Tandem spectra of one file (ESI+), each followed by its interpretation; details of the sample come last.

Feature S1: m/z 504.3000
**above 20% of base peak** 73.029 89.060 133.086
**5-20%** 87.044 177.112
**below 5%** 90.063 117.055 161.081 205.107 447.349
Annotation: Likely formula C21H42O12 ([M+NH4]+, ion C21H46NO12+). Likely class: Carboxylic acids and derivatives. Observed at 5.5 min.
Peak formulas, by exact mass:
- 73.029 C3H5O2+
- 87.044 C4H7O2+
- 89.060 C4H9O2+
- 133.086 C6H13O3+
- 177.112 C8H17O4+

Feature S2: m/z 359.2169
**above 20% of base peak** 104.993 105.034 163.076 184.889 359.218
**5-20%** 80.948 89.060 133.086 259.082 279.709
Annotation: No confident match or formula. Observed at 5.5 min.

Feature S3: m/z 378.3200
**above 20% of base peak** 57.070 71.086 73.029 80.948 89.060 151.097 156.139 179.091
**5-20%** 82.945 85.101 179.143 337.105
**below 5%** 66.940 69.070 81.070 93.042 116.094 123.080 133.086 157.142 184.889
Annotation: Ion formula C20H44NO5+; adduct and structure open. Observed at 5.6 min.
Peak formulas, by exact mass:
- 57.070 C4H9+
- 71.086 C5H11+
- 73.029 C3H5O2+
- 81.070 C6H9+
- 85.101 C6H13+
- 151.097 C6H15O4+
- 156.139 C9H18NO+
- 179.091 C7H15O5+
- 179.143 C12H19O+

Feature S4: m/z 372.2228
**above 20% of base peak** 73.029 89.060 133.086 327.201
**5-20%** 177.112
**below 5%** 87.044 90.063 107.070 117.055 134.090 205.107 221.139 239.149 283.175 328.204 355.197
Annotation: Likely formula C15H30O9 ([M+NH4]+, ion C15H34NO9+). Likely class: Carboxylic acids and derivatives. Observed at 5.8 min.
Ranked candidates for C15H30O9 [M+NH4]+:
- O=COCCOCCOCCOCCOCCOCCOCCO (in silico), p=0.22
- O=C(O)CCOCCOCCOCCOCCOCCOCCO, p=0.05
- none of these, p=0.73
Peak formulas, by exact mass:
- 73.029 C3H5O2+
- 89.060 C4H9O2+
- 133.086 C6H13O3+
- 177.112 C8H17O4+
- 327.201 C14H31O8+ loss of CH3NO
- 355.197 C15H31O9+ loss of NH3

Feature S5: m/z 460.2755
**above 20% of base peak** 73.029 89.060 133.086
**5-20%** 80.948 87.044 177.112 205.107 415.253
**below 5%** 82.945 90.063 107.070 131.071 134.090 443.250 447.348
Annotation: Likely formula C19H38O11 ([M+NH4]+, ion C19H42NO11+). Likely class: Carboxylic acids and derivatives. Observed at 5.8 min.
Ranked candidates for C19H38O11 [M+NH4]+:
- O=COCCOCCOCCOCCOCCOCCOCCOCCOCCO (in silico), p=0.21
- none of these, p=0.79
Peak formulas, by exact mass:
- 73.029 C3H5O2+
- 87.044 C4H7O2+
- 89.060 C4H9O2+
- 133.086 C6H13O3+
- 177.112 C8H17O4+
- 205.107 C9H17O5+
- 415.253 C18H39O10+ loss of CH3NO

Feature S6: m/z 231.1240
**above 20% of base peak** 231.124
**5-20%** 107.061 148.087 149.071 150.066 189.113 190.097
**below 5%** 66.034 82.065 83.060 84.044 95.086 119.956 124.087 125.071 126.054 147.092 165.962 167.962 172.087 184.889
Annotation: Ion formula C12H15N4O+; adduct and structure open. Observed at 5.8 min.
Peak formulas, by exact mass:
- 66.034 C4H4N+
- 82.065 C5H8N+
- 83.060 C4H7N2+
- 84.044 C4H6NO+
- 107.061 C6H7N2+
- 124.087 C6H10N3+
- 125.071 C6H9N2O+
- 126.054 C4H6N4O+•
- 147.092 C9H11N2+ loss of C3H4N2O
- 148.087 C8H10N3+ loss of C4H5NO
- 149.071 C8H9N2O+ loss of C4H6N2
- 150.066 C7H8N3O+ loss of C5H7N
- 172.087 C10H10N3+ loss of C2H5NO
- 189.113 C10H13N4+ loss of C2H2O
- 190.097 C10H12N3O+ loss of C2H3N
- 231.124 C12H15N4O+ precursor

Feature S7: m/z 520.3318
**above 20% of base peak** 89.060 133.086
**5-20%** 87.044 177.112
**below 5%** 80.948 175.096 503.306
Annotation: undecaethylene glycol, C22H46O12, [M+NH4]+, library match (level 2). SMILES OCCOCCOCCOCCOCCOCCOCCOCCOCCOCCOCCO. Observed at 5.8 min.
Peak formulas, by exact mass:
- 87.044 C4H7O2+
- 89.060 C4H9O2+
- 133.086 C6H13O3+
- 175.096 C8H15O4+
- 177.112 C8H17O4+
- 503.306 C22H47O12+ loss of NH3

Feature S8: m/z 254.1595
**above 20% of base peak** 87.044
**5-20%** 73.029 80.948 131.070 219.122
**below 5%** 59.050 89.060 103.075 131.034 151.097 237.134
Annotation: Ion formula C10H24NO6+; adduct and structure open. Observed at 5.9 min.
Peak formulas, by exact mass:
- 73.029 C3H5O2+
- 87.044 C4H7O2+
- 131.070 C6H11O3+
- 219.122 C10H19O5+ loss of H2O + NH3

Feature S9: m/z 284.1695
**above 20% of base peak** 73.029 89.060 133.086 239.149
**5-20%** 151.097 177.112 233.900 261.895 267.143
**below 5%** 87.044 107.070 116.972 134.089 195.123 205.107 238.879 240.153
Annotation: Likely formula C11H22O7 ([M+NH4]+, ion C11H26NO7+). Likely class: Carboxylic acids and derivatives. Observed at 6.0 min.
Ranked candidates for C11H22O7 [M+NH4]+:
- O=COCCOCCOCCOCCOCCO (in silico), p=0.21
- none of these, p=0.79
Peak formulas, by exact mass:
- 73.029 C3H5O2+
- 89.060 C4H9O2+
- 133.086 C6H13O3+
- 151.097 C6H15O4+
- 177.112 C8H17O4+
- 195.123 C8H19O5+ loss of C3H7NO2
- 239.149 C10H23O6+ loss of CH3NO
- 267.143 C11H23O7+ loss of NH3

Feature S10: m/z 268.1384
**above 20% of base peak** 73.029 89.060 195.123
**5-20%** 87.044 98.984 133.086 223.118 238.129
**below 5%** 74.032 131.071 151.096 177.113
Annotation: Likely formula C10H18O7 ([M+NH4]+, ion C10H22NO7+). Likely class: Carboxylic acids and derivatives. Observed at 6.0 min.
Ranked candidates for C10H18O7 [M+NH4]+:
- 2-[2-[2-(2-formyloxyethoxy)ethoxy]ethoxy]ethyl formate, O=COCCOCCOCCOCCOC=O, p=0.44
- O=CC(=O)OCCOCCOCCOCCO (in silico), p=0.06
- none of these, p=0.50
Peak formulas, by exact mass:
- 73.029 C3H5O2+
- 87.044 C4H7O2+
- 89.060 C4H9O2+
- 133.086 C6H13O3+
- 195.123 C8H19O5+ loss of C2H3NO2
- 223.118 C9H19O6+ loss of CH3NO
- 238.129 C9H20NO6+ loss of CH2O

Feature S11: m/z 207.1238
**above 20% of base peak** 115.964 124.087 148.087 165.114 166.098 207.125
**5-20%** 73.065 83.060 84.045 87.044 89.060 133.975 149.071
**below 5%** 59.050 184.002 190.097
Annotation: Ion formula C10H15N4O+; adduct and structure open. Observed at 6.0 min.
Peak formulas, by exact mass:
- 73.065 C4H9O+
- 83.060 C4H7N2+
- 84.045 C4H6NO+
- 124.087 C6H10N3+ loss of C4H5NO
- 148.087 C8H10N3+ loss of C2H5NO
- 149.071 C8H9N2O+ loss of C2H6N2
- 165.114 C8H13N4+ loss of C2H2O
- 166.098 C8H12N3O+ loss of C2H3N
- 207.125 C10H15N4O+ precursor

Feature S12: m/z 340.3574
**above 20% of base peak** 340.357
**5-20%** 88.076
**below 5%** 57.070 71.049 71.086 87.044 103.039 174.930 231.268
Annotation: Likely formula C22H45NO ([M+H]+, ion C22H46NO+). Observed at 6.3 min.
Ranked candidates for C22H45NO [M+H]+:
- N-octadecylbutanamide, CCCCCCCCCCCCCCCCCCNC(=O)CCC, p=0.47
- 2-methyl-N-octadecylpropanamide, CCCCCCCCCCCCCCCCCCNC(=O)C(C)C, p=0.04
- none of these, p=0.49
Peak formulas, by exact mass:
- 57.070 C4H9+
- 71.049 C4H7O+
- 71.086 C5H11+
- 88.076 C4H10NO+
- 340.357 C22H46NO+ precursor

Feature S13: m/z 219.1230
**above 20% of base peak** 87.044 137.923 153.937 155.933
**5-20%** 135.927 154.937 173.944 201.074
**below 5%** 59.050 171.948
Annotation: No annotation. Observed at 6.3 min.

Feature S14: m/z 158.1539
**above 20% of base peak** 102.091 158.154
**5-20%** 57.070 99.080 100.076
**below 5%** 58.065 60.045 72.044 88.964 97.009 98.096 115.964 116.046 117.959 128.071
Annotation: Likely formula C9H19NO ([M+H]+, ion C9H20NO+). Observed at 6.3 min.
Ranked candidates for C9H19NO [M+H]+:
- N,N-dibutylformamide, CCCCN(C=O)CCCC, p=0.08
- N-heptylacetamide, CCCCCCCNC(C)=O, p=0.05
- 3-methyl-N-propylpentanamide, CCCNC(=O)CC(C)CC, p=0.05
- none of these, p=0.82
Peak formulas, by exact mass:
- 57.070 C4H9+
- 58.065 C3H8N+
- 60.045 C2H6NO+ loss of C7H14
- 72.044 C3H6NO+ loss of C6H14
- 98.096 C6H12N+ loss of C3H8O
- 99.080 C6H11O+ loss of C3H9N
- 100.076 C5H10NO+ loss of C4H10
- 102.091 C5H12NO+ loss of C4H8
- 158.154 C9H20NO+ precursor

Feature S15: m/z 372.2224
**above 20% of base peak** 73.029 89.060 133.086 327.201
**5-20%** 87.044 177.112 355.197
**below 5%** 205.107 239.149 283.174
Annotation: Likely formula C15H30O9 ([M+NH4]+, ion C15H34NO9+). Likely class: Carboxylic acids and derivatives. Observed at 6.4 min.
Ranked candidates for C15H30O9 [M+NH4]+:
- O=COCCOCCOCCOCCOCCOCCOCCO (in silico), p=0.22
- O=C(O)CCOCCOCCOCCOCCOCCOCCO, p=0.05
- none of these, p=0.73
Peak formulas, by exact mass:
- 73.029 C3H5O2+
- 87.044 C4H7O2+
- 89.060 C4H9O2+
- 133.086 C6H13O3+
- 177.112 C8H17O4+
- 283.174 C12H27O7+ loss of C3H7NO2
- 327.201 C14H31O8+ loss of CH3NO
- 355.197 C15H31O9+ loss of NH3

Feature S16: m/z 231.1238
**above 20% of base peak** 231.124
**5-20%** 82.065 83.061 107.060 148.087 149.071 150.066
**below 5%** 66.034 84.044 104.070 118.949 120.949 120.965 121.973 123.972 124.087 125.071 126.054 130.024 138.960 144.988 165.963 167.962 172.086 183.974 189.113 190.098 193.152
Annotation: Likely formula C12H14N4O ([M+H]+, ion C12H15N4O+). Observed at 6.4 min.
Ranked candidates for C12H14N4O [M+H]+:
- Cc1cc(-n2c(C)nc(C)cc2=O)nc(C)n1 (in silico), p=0.06
- Cc1cc(N2N=C(C3CC3)CC2=O)nc(C)n1, p=0.04
- none of these, p=0.90
Peak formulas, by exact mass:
- 66.034 C4H4N+
- 82.065 C5H8N+
- 83.061 C4H7N2+
- 84.044 C4H6NO+
- 107.060 C6H7N2+
- 124.087 C6H10N3+
- 125.071 C6H9N2O+
- 148.087 C8H10N3+ loss of C4H5NO
- 149.071 C8H9N2O+ loss of C4H6N2
- 150.066 C7H8N3O+ loss of C5H7N
- 172.086 C10H10N3+ loss of C2H5NO
- 189.113 C10H13N4+ loss of C2H2O
- 190.098 C10H12N3O+ loss of C2H3N
- 231.124 C12H15N4O+ precursor

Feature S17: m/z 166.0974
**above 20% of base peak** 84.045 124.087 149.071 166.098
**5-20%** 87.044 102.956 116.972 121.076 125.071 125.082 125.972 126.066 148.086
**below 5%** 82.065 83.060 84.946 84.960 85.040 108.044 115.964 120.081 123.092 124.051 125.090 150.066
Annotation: Ion formula C8H12N3O+; adduct and structure open. Observed at 6.4 min.
Peak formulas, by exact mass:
- 83.060 C4H7N2+ loss of C4H5NO
- 84.045 C4H6NO+ loss of C4H6N2
- 121.076 C7H9N2+ loss of CH3NO
- 123.092 C7H11N2+ loss of HNCO
- 124.051 C5H6N3O+ loss of C3H6
- 124.087 C6H10N3+ loss of C2H2O
- 125.071 C6H9N2O+ loss of C2H3N
- 126.066 C5H8N3O+ loss of C3H4
- 148.086 C8H10N3+ loss of H2O
- 149.071 C8H9N2O+ loss of NH3
- 166.098 C8H12N3O+ precursor

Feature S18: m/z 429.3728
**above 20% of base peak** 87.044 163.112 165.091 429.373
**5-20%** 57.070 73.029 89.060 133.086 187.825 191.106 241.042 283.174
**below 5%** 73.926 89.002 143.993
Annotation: Best ion formula, uncertain: C29H49O2+. Observed at 6.5 min.
Peak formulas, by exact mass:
- 57.070 C4H9+
- 73.029 C3H5O2+
- 87.044 C4H7O2+
- 163.112 C11H15O+
- 165.091 C10H13O2+
- 191.106 C12H15O2+
- 429.373 C29H49O2+ precursor

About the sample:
Source given for the study: environmental samples
MS platform: Q Exactive
Preparation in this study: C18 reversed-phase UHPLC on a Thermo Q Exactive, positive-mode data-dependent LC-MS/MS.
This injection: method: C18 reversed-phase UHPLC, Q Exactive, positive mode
Data set: EMP 500 Metabolomics
Repository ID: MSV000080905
